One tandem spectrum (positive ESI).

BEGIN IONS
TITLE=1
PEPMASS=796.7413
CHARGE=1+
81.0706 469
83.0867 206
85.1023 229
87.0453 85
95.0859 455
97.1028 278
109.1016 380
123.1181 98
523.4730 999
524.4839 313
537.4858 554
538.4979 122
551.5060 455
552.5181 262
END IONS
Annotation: Lipid: TG 46:0 (C49H94O6, [M+NH4]+). RT = 6.8 min.
Peaks: m/z 523.4730 C33H63O4+; m/z 109.1016 C8H13+; m/z 95.0859 C7H11+; m/z 81.0706 C6H9+

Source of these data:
Study organism: Bike
Instrument: Q Exactive
Study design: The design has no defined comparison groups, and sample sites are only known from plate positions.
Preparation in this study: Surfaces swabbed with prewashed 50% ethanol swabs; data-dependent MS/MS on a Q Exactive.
Material: swab of bike, helmet or lock surface
Setting: bike and helmet surfaces
Extract: 50% ethanol swab
Title: Wide MS Course Human Habitat Group 1
